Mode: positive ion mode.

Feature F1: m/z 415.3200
VERY STRONG (50-100%): 81.0700 [C6H9+], 95.0855 [C7H11+], 107.0855 [C8H11+], 109.1012 [C8H13+], 121.1012, 145.1011 [C11H13+], 157.1012 [C12H13+], 266.2114, 317.2108 [C20H29O3+ loss of C7H14], 379.2996 [C27H39O+ loss of 2 H2O], 397.3109 [C27H41O2+ loss of H2O], 415.3197 [precursor] | STRONG (15-50%): 67.0546 [C5H7+], 69.0702 [C5H9+], 83.0856 [C6H11+], 93.0699 [C7H9+], 99.0806 [C6H11O+], 105.0696 [C8H9+], 119.0857 [C9H11+], 131.0855 [C10H11+], 133.1013 [C10H13+], 135.1169 [C10H15+], 147.1167 [C11H15+], 149.1326 [C11H17+], 159.1170 [C12H15+], 161.1325 [C12H17+], 171.1165 [C13H15+], 173.1328 [C13H17+], 185.1323 [C14H17+], 197.1324 [C15H17+], 199.1484 [C15H19+], 211.1483 [C16H19+], 253.1950 [C19H25+], 271.2044 [C19H27O+], 375.2104, 375.2549
Call: The ion is C27H43O3+. Observed at 3.6 min.

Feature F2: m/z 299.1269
VERY STRONG (50-100%): 107.0491 [C7H7O+ (*Cc1cccc(O)c1)], 133.0647 [C9H9O+] | STRONG (15-50%): 263.1063 [C18H15O2+ loss of 2 H2O] | MEDIUM (4-15%): 108.0524, 134.0680, 145.0647 [C10H9O+], 149.0597 [C9H9O2+], 159.0805 [C11H11O+], 245.0959 [C18H13O+ loss of 3 H2O], 264.1097, 281.1167 [C18H17O3+ loss of H2O], 299.1270 [precursor] | WEAK (0-4%): 105.0699 [C8H9+], 121.0647 [C8H9O+], 235.1118 [C17H15O+ loss of CH2O2 + H2O], 282.1200
Call: [M+H]+ of Enterolactone (C18H18O4); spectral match. O=C1OCC(Cc2cccc(O)c2)C1Cc1cccc(O)c1 No standard was run, so an isomer is possible. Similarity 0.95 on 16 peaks. Observed at 3.6 min.

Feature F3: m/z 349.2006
VERY STRONG (50-100%): 257.1898 [C18H25O+ loss of C2H4O4], 285.1844 [C19H25O2+ loss of CH2O2 + H2O], 349.1997 [precursor] | STRONG (15-50%): 95.0855 [C7H11+], 107.0856 [C8H11+], 159.1169 [C12H15+], 171.1167 [C13H15+], 217.1224 [C14H17O2+], 258.1934, 303.1949 [C19H27O3+ loss of CH2O2], 331.1896 [C20H27O4+ loss of H2O] | MEDIUM (4-15%): 60.0448, 81.0701 [C6H9+], 83.0857 [C6H11+], 93.0699 [C7H9+], 105.0698 [C8H9+], 109.1011 [C8H13+], 119.0855 [C9H11+], 121.1012, 131.0854 [C10H11+], 133.1012 [C10H13+], 145.1010 [C11H13+], 147.1168 [C11H15+], 161.0959 [C11H13O+], 173.1325 [C13H17+], 225.1633 [C17H21+], 239.1795 [C18H23+], 243.1741 [C17H23O+], 267.1741 [C19H23O+ loss of CH6O4], 268.2273, 269.1899 [C19H25O+ loss of CH4O4], 286.1874, 289.1794 [C18H25O3+ loss of C2H4O2], 313.1787 [C20H25O3+ loss of 2 H2O], 313.2156, 332.1928
Call: C20H29O5+; most likely C20H28O5 as [M+H]+. No structure assigned. Observed at 3.6 min.
Chance of each structure for C20H28O5 [M+H]+: Gibberellin A53, C=C1CC23CC1(O)CCC2C1(C)CCCC(C)(C(=O)O)C1C3C(=O)O (0.08); C=C1CC23CC1CCC2C1(CO)CCCC(C)(C(=O)O)C1C3C(=O)O (0.07); C=C1CC2(C=O)CC1CCC2C1(C)CCCC(C)(C(=O)O)C1C(=O)O (0.03); other (0.82)

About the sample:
Source: Rattus norvegicus
Instrument: Q Exactive
Preparation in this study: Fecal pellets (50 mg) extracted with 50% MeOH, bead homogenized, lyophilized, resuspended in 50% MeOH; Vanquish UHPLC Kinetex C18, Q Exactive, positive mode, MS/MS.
Sample: material: feces
Dataset: ONR RatStudy
Repository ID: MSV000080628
